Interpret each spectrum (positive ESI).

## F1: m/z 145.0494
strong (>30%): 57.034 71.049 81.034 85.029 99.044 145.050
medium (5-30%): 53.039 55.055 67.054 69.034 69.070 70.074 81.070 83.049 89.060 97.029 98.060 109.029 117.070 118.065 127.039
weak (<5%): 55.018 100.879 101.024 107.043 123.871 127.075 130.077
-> Composition C6H9O4+; not identified further. Estimated probability 1.00. tR 4 s.
Peaks:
- 145.050 C6H9O4+ precursor
- 127.039 C6H7O3+ loss of H2O
- 109.029 C6H5O2+ loss of 2 H2O
- 101.024 C4H5O3+ loss of C2H4O
- 99.044 C5H7O2+ loss of CH2O2
- 97.029 C5H5O2+ loss of CH4O2
- 89.060 C4H9O2+ loss of C2O2
- 85.029 C4H5O2+ loss of C2H4O2
- 83.049 C5H7O+ loss of CH2O3
- 81.034 C5H5O+ loss of CH2O2 + H2O
- 71.049 C4H7O+ loss of C2H2O3
- 69.034 C4H5O+ loss of C2H4O3
- 67.054 C5H7+ loss of CH2O4
- 57.034 C3H5O+ loss of C3H4O3
- 55.055 C4H7+ loss of C2H2O4
- 55.018 C3H3O+ loss of C3H6O3
- 53.039 C4H5+ loss of C2H4O4

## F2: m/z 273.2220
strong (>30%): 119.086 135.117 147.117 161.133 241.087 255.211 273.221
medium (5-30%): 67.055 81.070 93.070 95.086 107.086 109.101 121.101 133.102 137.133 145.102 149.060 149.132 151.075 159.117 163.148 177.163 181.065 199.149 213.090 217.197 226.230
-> Composition C19H29O+; not identified further. Estimated probability 1.00. tR 8 s.
Peaks:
- 273.221 C19H29O+ precursor
- 255.211 C19H27+ loss of H2O
- 199.149 C15H19+ loss of C4H10O
- 177.163 C13H21+ loss of C6H8O
- 163.148 C12H19+ loss of C7H10O
- 161.133 C12H17+ loss of C7H12O
- 159.117 C12H15+ loss of C7H14O
- 149.132 C11H17+ loss of C8H12O
- 147.117 C11H15+ loss of C8H14O
- 145.102 C11H13+ loss of C8H16O
- 137.133 C10H17+ loss of C9H12O
- 135.117 C10H15+ loss of C9H14O
- 133.102 C10H13+ loss of C9H16O
- 119.086 C9H11+ loss of C10H18O
- 109.101 C8H13+ loss of C11H16O
- 107.086 C8H11+ loss of C11H18O
- 95.086 C7H11+ loss of C12H18O
- 93.070 C7H9+ loss of C12H20O
- 81.070 C6H9+ loss of C13H20O
- 67.055 C5H7+

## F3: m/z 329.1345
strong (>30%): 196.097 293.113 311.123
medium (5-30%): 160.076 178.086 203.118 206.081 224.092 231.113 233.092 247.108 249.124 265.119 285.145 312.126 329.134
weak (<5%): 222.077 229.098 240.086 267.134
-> Ion C14H21N2O7+, likely [M+H]+ of C14H20N2O7; structure open. Estimated probability 0.96. tR 36 s.
Peaks:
- 329.134 C14H21N2O7+ precursor
- 311.123 C14H19N2O6+ loss of H2O
- 293.113 C14H17N2O5+ loss of 2 H2O
- 285.145 C13H21N2O5+ loss of CO2
- 267.134 C13H19N2O4+ loss of CH2O3
- 265.119 C13H17N2O4+ loss of CH2O2 + H2O
- 249.124 C13H17N2O3+ loss of CH4O4
- 247.108 C13H15N2O3+ loss of CH6O4
- 240.086 C11H14NO5+ loss of C3H7NO2
- 233.092 C12H13N2O3+ loss of C2H8O4
- 231.113 C13H15N2O2+ loss of CH6O5
- 229.098 C13H13N2O2+ loss of CH8O5
- 224.092 C11H14NO4+ loss of C3H7NO3
- 222.077 C11H12NO4+ loss of C3H9NO3
- 206.081 C11H12NO3+ loss of C3H9NO4
- 203.118 C12H15N2O+ loss of C2H6O6
- 196.097 C10H14NO3+ loss of C4H7NO4
- 178.086 C10H12NO2+ loss of C4H9NO5
- 160.076 C10H10NO+ loss of C4H11NO6

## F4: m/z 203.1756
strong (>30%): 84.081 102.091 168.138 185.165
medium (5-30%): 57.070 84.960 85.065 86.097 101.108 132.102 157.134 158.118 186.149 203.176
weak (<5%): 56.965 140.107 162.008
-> Composition C10H23N2O2+; not identified further. Estimated probability 0.99. tR 37 s.
Peaks:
- 203.176 C10H23N2O2+ precursor
- 186.149 C10H20NO2+ loss of NH3
- 185.165 C10H21N2O+ loss of H2O
- 168.138 C10H18NO+ loss of H2O + NH3
- 158.118 C8H16NO2+ loss of C2H7N
- 157.134 C8H17N2O+ loss of C2H6O
- 140.107 C8H14NO+ loss of C2H9NO
- 132.102 C6H14NO2+ loss of C4H9N
- 102.091 C5H12NO+ loss of C5H11NO
- 101.108 C5H13N2+ loss of C5H10O2
- 86.097 C5H12N+ loss of C5H11NO2
- 85.065 C5H9O+ loss of C5H14N2O
- 84.081 C5H10N+ loss of C5H13NO2
- 57.070 C4H9+ loss of C6H14N2O2

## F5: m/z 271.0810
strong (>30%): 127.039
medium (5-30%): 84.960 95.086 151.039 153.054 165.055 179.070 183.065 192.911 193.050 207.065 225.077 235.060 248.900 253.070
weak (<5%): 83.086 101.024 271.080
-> Composition C12H15O7+; not identified further. Estimated probability 0.98. tR 39 s.
Peaks:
- 271.080 C12H15O7+ precursor
- 253.070 C12H13O6+ loss of H2O
- 235.060 C12H11O5+ loss of 2 H2O
- 225.077 C11H13O5+ loss of CH2O2
- 207.065 C11H11O4+ loss of CH2O2 + H2O
- 193.050 C10H9O4+ loss of C2H6O3
- 183.065 C9H11O4+ loss of C3H4O3
- 179.070 C10H11O3+ loss of C2H4O4
- 165.055 C9H9O3+ loss of C3H6O4
- 153.054 C8H9O3+ loss of C4H6O4
- 151.039 C8H7O3+ loss of C4H8O4
- 127.039 C6H7O3+ loss of C6H8O4
- 101.024 C4H5O3+ loss of C8H10O4
- 95.086 C7H11+ loss of C5H4O7
- 83.086 C6H11+ loss of C6H4O7

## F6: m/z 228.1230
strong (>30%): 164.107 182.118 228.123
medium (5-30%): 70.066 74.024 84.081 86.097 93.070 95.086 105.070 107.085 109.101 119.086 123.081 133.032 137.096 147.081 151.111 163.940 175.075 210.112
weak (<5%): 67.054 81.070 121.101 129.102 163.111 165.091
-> Ion C11H18NO4+, likely [M+H]+ of C11H17NO4; structure open. Estimated probability 0.93. tR 40 s.
Peaks:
- 228.123 C11H18NO4+ precursor
- 210.112 C11H16NO3+ loss of H2O
- 182.118 C10H16NO2+ loss of CH2O2
- 175.075 C11H11O2+ loss of 2 H2O + NH3
- 165.091 C10H13O2+ loss of CH5NO2
- 164.107 C10H14NO+ loss of CH2O2 + H2O
- 151.111 C10H15O+ loss of CH3NO3
- 147.081 C10H11O+ loss of CH7NO3
- 137.096 C9H13O+ loss of C2H5NO3
- 123.081 C8H11O+ loss of C3H7NO3
- 119.086 C9H11+ loss of C2H7NO4
- 109.101 C8H13+ loss of C3H5NO4
- 107.085 C8H11+ loss of C3H7NO4
- 105.070 C8H9+ loss of C3H9NO4
- 95.086 C7H11+ loss of C4H7NO4
- 93.070 C7H9+ loss of C4H9NO4
- 86.097 C5H12N+ loss of C6H6O4
- 84.081 C5H10N+ loss of C6H8O4
- 81.070 C6H9+ loss of C5H9NO4
- 74.024 C2H4NO2+ loss of C9H14O2
- 70.066 C4H8N+ loss of C7H10O4
- 67.054 C5H7+ loss of C6H11NO4

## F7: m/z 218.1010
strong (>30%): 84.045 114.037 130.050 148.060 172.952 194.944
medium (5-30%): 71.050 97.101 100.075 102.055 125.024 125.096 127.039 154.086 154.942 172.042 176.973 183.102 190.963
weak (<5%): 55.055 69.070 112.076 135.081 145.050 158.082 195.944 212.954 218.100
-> Ion C9H16NO5+, likely [M+H]+ of C9H15NO5; structure open. Estimated probability 0.95. tR 44 s.
Candidates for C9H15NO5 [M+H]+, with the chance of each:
- 2-(butanoylamino)pentanedioic acid, CCCC(=O)NC(CCC(=O)O)C(=O)O: 30%
- other: 70%
Peaks:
- 158.082 C7H12NO3+ loss of C2H4O2
- 154.086 C8H12NO2+ loss of CH2O2 + H2O
- 148.060 C5H10NO4+ loss of C4H6O
- 145.050 C6H9O4+ loss of C3H7NO
- 130.050 C5H8NO3+ loss of C4H8O2
- 127.039 C6H7O3+ loss of C3H9NO2
- 125.096 C8H13O+ loss of CH3NO4
- 125.024 C6H5O3+ loss of C3H11NO2
- 112.076 C6H10NO+ loss of C3H6O4
- 102.055 C4H8NO2+ loss of C5H8O3
- 100.075 C5H10NO+ loss of C4H6O4
- 97.101 C7H13+ loss of C2H3NO5
- 84.045 C4H6NO+ loss of C5H10O4
- 71.050 C4H7O+ loss of C5H9NO4
- 69.070 C5H9+ loss of C4H7NO5
- 55.055 C4H7+ loss of C5H9NO5

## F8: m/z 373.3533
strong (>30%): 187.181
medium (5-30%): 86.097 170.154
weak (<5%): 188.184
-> Composition C20H45N4O2+; not identified further. Estimated probability 0.99. tR 63 s.
Peaks:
- 187.181 C10H23N2O+ loss of C10H22N2O
- 170.154 C10H20NO+
- 86.097 C5H12N+

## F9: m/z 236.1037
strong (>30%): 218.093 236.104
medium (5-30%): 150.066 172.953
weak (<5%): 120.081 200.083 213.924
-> Ion C11H14N3O3+, likely [M+H]+ of C11H13N3O3; structure open. Estimated probability 0.93. tR 66 s.
Candidates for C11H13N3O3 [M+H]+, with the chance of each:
- 4-[(2-oxo-1,3-dihydrobenzimidazol-5-yl)amino]butanoic acid, O=C(O)CCCNc1ccc2[nH]c(=O)[nH]c2c1: 49%
- other: 51%
Peaks:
- 236.104 C11H14N3O3+ precursor
- 218.093 C11H12N3O2+ loss of H2O
- 200.083 C11H10N3O+ loss of 2 H2O
- 150.066 C7H8N3O+ loss of C4H6O2
- 120.081 C8H10N+ loss of C3H4N2O3

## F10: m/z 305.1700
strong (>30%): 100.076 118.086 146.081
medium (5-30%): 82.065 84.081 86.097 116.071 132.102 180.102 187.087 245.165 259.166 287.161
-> Ion C13H25N2O6+, likely [M+H]+ of C13H24N2O6; structure open. Estimated probability 0.96. tR 66 s.
Candidates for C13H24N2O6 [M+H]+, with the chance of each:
- CCC(C)C(NC(=O)C(NC(C)C(=O)O)C(C)O)C(=O)O (in silico): 5%
- CCC(C)C(NC(=O)C(C)NC(C(=O)O)C(C)O)C(=O)O (in silico): 5%
- other: 90%
Peaks:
- 287.161 C13H23N2O5+ loss of H2O
- 259.166 C12H23N2O4+ loss of CH2O2
- 187.087 C11H11N2O+ loss of C2H14O5
- 180.102 C10H14NO2+ loss of C3H11NO4
- 146.081 C6H12NO3+ loss of C7H13NO3
- 132.102 C6H14NO2+ loss of C7H11NO4
- 118.086 C5H12NO2+ loss of C8H13NO4
- 116.071 C5H10NO2+ loss of C8H15NO4
- 100.076 C5H10NO+
- 86.097 C5H12N+
- 84.081 C5H10N+
- 82.065 C5H8N+

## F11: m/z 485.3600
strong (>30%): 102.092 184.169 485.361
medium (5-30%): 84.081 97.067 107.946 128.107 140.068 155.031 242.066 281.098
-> Ion C26H49N2O6+, likely [M+H]+ of C26H48N2O6; structure open. Estimated probability 0.91. tR 73 s.
Candidates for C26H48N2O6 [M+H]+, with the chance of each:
- CC1(C)CC(OC(=O)CCC(=O)OC2CC(C)(C)N(CCO)C(C)(C)C2)CC(C)(C)N1CCO: 49%
- CCON1C(C)(C)CC(OC(=O)CCC(=O)OC2CC(C)(C)N(OCC)C(C)(C)C2)CC1(C)C: 5%
- other: 46%
Peaks:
- 485.361 C26H49N2O6+ precursor
- 242.066 C10H12NO6+
- 184.169 C11H22NO+
- 155.031 C2H7N2O6+
- 128.107 C7H14NO+
- 102.092 C5H12NO+
- 84.081 C5H10N+

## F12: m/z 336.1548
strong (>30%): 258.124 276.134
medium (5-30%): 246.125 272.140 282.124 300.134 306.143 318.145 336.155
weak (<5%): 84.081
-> Ion C16H22N3O5+, likely [M+H]+ of C16H21N3O5; structure open. Estimated probability 0.94. tR 84 s.
Peaks:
- 336.155 C16H22N3O5+ precursor
- 318.145 C16H20N3O4+ loss of H2O
- 306.143 C15H20N3O4+ loss of CH2O
- 300.134 C16H18N3O3+ loss of 2 H2O
- 282.124 C16H16N3O2+ loss of 3 H2O
- 276.134 C14H18N3O3+ loss of C2H4O2
- 272.140 C15H18N3O2+ loss of CH2O2 + H2O
- 258.124 C14H16N3O2+ loss of C2H6O3
- 246.125 C13H16N3O2+ loss of C3H6O3
- 84.081 C5H10N+

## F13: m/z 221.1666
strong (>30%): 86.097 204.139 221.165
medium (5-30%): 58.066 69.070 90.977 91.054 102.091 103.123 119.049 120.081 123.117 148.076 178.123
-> Ion C13H21N2O+, likely [M+H]+ of C13H20N2O; structure open. Class: Benzene and substituted derivatives. Estimated probability 0.97. tR 95 s.
Candidates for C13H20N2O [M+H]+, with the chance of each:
- N-(5-aminopentyl)-2-phenylacetamide, NCCCCCNC(=O)Cc1ccccc1 (in silico): 23%
- other: 77%
Peaks:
- 221.165 C13H21N2O+ precursor
- 204.139 C13H18NO+ loss of NH3
- 178.123 C11H16NO+ loss of C2H5N
- 148.076 C9H10NO+ loss of C4H11N
- 123.117 C9H15+ loss of C4H6N2O
- 120.081 C8H10N+ loss of C5H11NO
- 119.049 C8H7O+ loss of C5H14N2
- 103.123 C5H15N2+ loss of C8H6O
- 102.091 C5H12NO+ loss of C8H9N
- 91.054 C7H7+ loss of C6H14N2O
- 86.097 C5H12N+ loss of C8H9NO
- 69.070 C5H9+ loss of C8H12N2O
- 58.066 C3H8N+ loss of C10H13NO

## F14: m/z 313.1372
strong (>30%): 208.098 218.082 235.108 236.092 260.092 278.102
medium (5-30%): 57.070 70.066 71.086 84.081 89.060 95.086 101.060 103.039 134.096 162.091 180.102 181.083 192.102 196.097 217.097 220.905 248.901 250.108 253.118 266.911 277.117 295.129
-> Composition C14H21N2O6+; not identified further. Estimated probability 0.94. tR 95 s.
Peaks:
- 295.129 C14H19N2O5+ loss of H2O
- 278.102 C14H16NO5+ loss of H2O + NH3
- 277.117 C14H17N2O4+ loss of 2 H2O
- 260.092 C14H14NO4+ loss of 2 H2O + NH3
- 253.118 C12H17N2O4+ loss of C2H4O2
- 250.108 C13H16NO4+ loss of CH5NO2
- 236.092 C12H14NO4+ loss of C2H7NO2
- 235.108 C12H15N2O3+ loss of C2H6O3
- 218.082 C12H12NO3+ loss of C2H9NO3
- 217.097 C12H13N2O2+ loss of C2H8O4
- 208.098 C11H14NO3+ loss of C3H7NO3
- 196.097 C10H14NO3+ loss of C4H7NO3
- 192.102 C11H14NO2+ loss of C3H7NO4
- 180.102 C10H14NO2+ loss of C4H7NO4
- 162.091 C10H12NO+ loss of C4H9NO5
- 134.096 C9H12N+ loss of C5H9NO6
- 103.039 C4H7O3+
- 101.060 C5H9O2+
- 95.086 C7H11+
- 89.060 C4H9O2+
- 84.081 C5H10N+
- 71.086 C5H11+
- 70.066 C4H8N+
- 57.070 C4H9+

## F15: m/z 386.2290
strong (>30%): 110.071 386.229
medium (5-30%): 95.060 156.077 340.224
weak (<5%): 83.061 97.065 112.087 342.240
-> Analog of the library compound (CCCCCC(C)NC(Cc1cnc[nH]1)C(=O)O); mass difference +132.0423, +C5H8O4. So [M+H]+ of C18H31N3O6. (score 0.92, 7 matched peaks). tR 97 s.
Peaks:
- 386.229 C18H32N3O6+ precursor
- 342.240 C17H32N3O4+ loss of CO2
- 340.224 C17H30N3O4+ loss of CH2O2
- 156.077 C6H10N3O2+
- 112.087 C5H10N3+
- 110.071 C5H8N3+
- 95.060 C5H7N2+
- 83.061 C4H7N2+

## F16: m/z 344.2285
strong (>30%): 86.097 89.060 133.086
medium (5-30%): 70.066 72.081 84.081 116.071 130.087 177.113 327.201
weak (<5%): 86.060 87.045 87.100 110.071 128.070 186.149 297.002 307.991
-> Composition C14H34NO8+; not identified further. Estimated probability 1.00. tR 115 s.
Peaks:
- 327.201 C14H31O8+ loss of NH3
- 186.149 C10H20NO2+ loss of C4H14O6
- 177.113 C8H17O4+ loss of C6H17NO4
- 133.086 C6H13O3+
- 89.060 C4H9O2+
- 87.045 C4H7O2+

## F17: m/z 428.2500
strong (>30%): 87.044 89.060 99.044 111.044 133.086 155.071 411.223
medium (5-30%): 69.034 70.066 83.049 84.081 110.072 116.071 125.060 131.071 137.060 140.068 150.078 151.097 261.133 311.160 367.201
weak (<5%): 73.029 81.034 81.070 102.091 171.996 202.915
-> Composition C18H38NO10+; not identified further. Estimated probability 0.94. tR 117 s.
Peaks:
- 411.223 C18H35O10+ loss of NH3
- 155.071 C8H11O3+
- 151.097 C6H15O4+
- 137.060 C8H9O2+
- 133.086 C6H13O3+
- 131.071 C6H11O3+
- 125.060 C7H9O2+
- 111.044 C6H7O2+
- 99.044 C5H7O2+
- 89.060 C4H9O2+
- 87.044 C4H7O2+
- 83.049 C5H7O+
- 81.070 C6H9+
- 81.034 C5H5O+
- 73.029 C3H5O2+
- 69.034 C4H5O+

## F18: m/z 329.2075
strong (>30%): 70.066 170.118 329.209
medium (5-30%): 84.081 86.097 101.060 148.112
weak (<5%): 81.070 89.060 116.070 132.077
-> Ion C16H29N2O5+, likely [M+H]+ of C16H28N2O5; structure open. Estimated probability 0.86. tR 118 s.
Peaks:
- 329.209 C16H29N2O5+ precursor
- 170.118 C9H16NO2+ loss of C7H13NO3
- 148.112 C10H14N+ loss of C6H15NO5
- 116.070 C5H10NO2+
- 101.060 C5H9O2+
- 89.060 C4H9O2+
- 86.097 C5H12N+
- 84.081 C5H10N+
- 81.070 C6H9+
- 70.066 C4H8N+

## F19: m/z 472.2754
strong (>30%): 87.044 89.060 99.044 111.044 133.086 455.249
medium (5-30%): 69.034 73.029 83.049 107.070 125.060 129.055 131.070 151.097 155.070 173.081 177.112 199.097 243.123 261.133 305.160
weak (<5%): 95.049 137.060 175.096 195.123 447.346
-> Ion C20H42NO11+, likely [M+NH4]+ of C20H38O11; structure open. Estimated probability 0.97. tR 125 s.
Candidates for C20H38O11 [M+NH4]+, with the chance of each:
- OCCOCCOCCOCCOC1COC2C(OCCOCCOCCO)COC12 (in silico): 12%
- OCCOCCOCCOCCOC=COC=COCCOCCOCCOCCO (in silico): 3%
- other: 85%
Peaks:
- 455.249 C20H39O11+ loss of NH3
- 243.123 C12H19O5+
- 199.097 C10H15O4+
- 195.123 C8H19O5+
- 177.112 C8H17O4+
- 175.096 C8H15O4+
- 173.081 C8H13O4+
- 155.070 C8H11O3+
- 151.097 C6H15O4+
- 137.060 C8H9O2+
- 133.086 C6H13O3+
- 131.070 C6H11O3+
- 129.055 C6H9O3+
- 125.060 C7H9O2+
- 111.044 C6H7O2+
- 107.070 C4H11O3+
- 99.044 C5H7O2+
- 95.049 C6H7O+
- 89.060 C4H9O2+
- 87.044 C4H7O2+
- 83.049 C5H7O+
- 73.029 C3H5O2+
- 69.034 C4H5O+

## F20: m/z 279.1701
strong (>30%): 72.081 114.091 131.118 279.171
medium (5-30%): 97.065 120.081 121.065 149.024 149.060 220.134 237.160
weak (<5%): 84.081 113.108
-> Ion C15H23N2O3+, likely [M+H]+ of C15H22N2O3; structure open. Estimated probability 0.96. tR 126 s.
Candidates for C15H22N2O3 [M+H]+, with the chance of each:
- CC(=O)NCCCCNC(=O)CCc1ccccc1O (in silico): 13%
- CC(=O)NCCCCNC(=O)CCc1ccc(O)cc1 (in silico): 3%
- other: 84%
Peaks:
- 279.171 C15H23N2O3+ precursor
- 237.160 C13H21N2O2+ loss of C2H2O
- 220.134 C13H18NO2+ loss of C2H5NO
- 149.060 C9H9O2+ loss of C6H14N2O
- 149.024 C8H5O3+ loss of C7H18N2
- 131.118 C6H15N2O+ loss of C9H8O2
- 121.065 C8H9O+ loss of C7H14N2O2
- 120.081 C8H10N+ loss of C7H13NO3
- 114.091 C6H12NO+ loss of C9H11NO2
- 113.108 C6H13N2+ loss of C9H10O3
- 97.065 C6H9O+ loss of C9H14N2O2
- 84.081 C5H10N+ loss of C10H13NO3
- 72.081 C4H10N+

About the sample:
Acquired on: Q Exactive
Study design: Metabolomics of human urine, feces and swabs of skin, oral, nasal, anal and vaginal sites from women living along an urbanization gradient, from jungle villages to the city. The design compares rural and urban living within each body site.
Run type: blank
Method: C18 positive ESI, Q Exactive
Dataset: Amerindians UrbanizationGradient
Keywords: feces, urine, skin, urban
